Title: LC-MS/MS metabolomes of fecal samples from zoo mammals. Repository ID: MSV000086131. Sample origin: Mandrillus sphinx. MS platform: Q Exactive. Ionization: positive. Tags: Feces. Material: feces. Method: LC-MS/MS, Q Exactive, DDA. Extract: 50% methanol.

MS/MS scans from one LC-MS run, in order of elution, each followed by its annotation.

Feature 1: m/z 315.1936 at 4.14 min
83.085	12
107.085	17	C8H11+
145.101	14	C11H13+
149.096	32	C10H13O+
171.080	11
175.112	28	C12H15O+
227.143	45	C16H19O+
251.179	12	C19H23+
269.190	100	C19H25O+
315.196	39	precursor
-> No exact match. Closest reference: 7-hydroxy-1,4a-dimethyl-9-oxo-7-propan-2-yl-2,3,4,4b,5,6,10,10a-octahydrophenanthrene-1-carboxylic acid, CC(C)C1(O)C=C2C(=O)CC3C(C)(C(=O)O)CCCC3(C)C2CC1 ([M+H-H2O]+ 317.2111), shifted by -2.0157 (-H2). That gives C20H27O3+. The link is tentative.

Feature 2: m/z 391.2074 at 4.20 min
57.070	1	C4H9+
71.086	2	C5H11+
149.023	11	C8H5O3+
220.096	2
311.198	2	C19H28NaO2+
329.209	3	C19H30NaO3+
355.187	8
373.151	1
373.198	25	C20H30NaO5+
391.209	100	precursor
-> Likely formula C20H32O6 ([M+Na]+, ion C20H32NaO6+). Estimated probability 0.93.

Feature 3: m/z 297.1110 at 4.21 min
107.049	5	C7H7O+
117.055	3
123.044	4	C7H7O2+
133.065	100	C9H9O+
149.060	3	C9H9O2+
165.055	11	C9H9O3+
251.179	6
261.091	3	C18H13O2+
279.101	11	C18H15O3+
297.111	16	precursor
-> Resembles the [M+H-H2O]+ spectrum of Enterolactone (O=C1OCC(Cc2cccc(O)c2)C1Cc1cccc(O)c1, m/z 281.1172); the precursor differs by +O. Ion formula C18H17O4+. Most simply an extra oxygen (hydroxylated or oxidized form), position undetermined. The formula is firmer than the structure.

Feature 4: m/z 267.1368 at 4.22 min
107.049	100	C7H7O+
121.065	13	C8H9O+
133.065	34	C9H9O+
135.080	5	C9H11O+
145.065	3
147.080	22	C10H11O+
159.080	18	C11H11O+
161.096	2
173.096	8	C12H13O+
267.138	14	precursor
-> Ion formula C18H19O2+; adduct and structure open. Estimated probability 1.00.

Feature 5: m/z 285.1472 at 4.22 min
95.085	15	C7H11+
107.049	100	C7H7O+
121.065	14	C8H9O+
133.065	39	C9H9O+
147.080	23	C10H11O+
154.062	20	C8H10O3+•
159.081	18	C11H11O+
169.086	46	C9H13O3+
211.095	13
239.179	15
-> Ion formula C18H21O3+; adduct and structure open. Estimated probability 1.00.

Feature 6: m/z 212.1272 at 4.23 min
55.055	21	C4H7+
83.085	43	C6H11+
126.091	100	C7H12NO+
131.001	11
146.974	8
149.012	27
166.123	18	C10H16NO+
169.990	8
194.117	43	C11H16NO2+
212.128	40	precursor
-> Ion formula C11H18NO3+; adduct and structure open. Estimated probability 0.99.

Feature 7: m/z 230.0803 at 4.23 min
95.085	4
160.075	4	C10H10NO+
164.984	21
188.000	6
188.070	24	C11H10NO2+
194.117	6
202.086	33	C12H12NO2+
209.060	12
212.071	7	C13H10NO2+
230.081	100	precursor
-> Ion formula C13H12NO3+; adduct and structure open. Estimated probability 0.92.

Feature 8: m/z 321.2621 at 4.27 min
67.054	57	C5H7+
71.049	39	C4H7O+
81.070	81	C6H9+
93.070	42	C7H9+
95.085	100	C7H11+
107.085	43	C8H11+
109.101	69	C8H13+
121.101	95	C9H13+
135.117	97	C10H15+
149.133	55	C11H17+
-> Likely formula C17H36O5 ([M+H]+, ion C17H37O5+). Class: Fatty Acyls. Estimated probability 0.97.
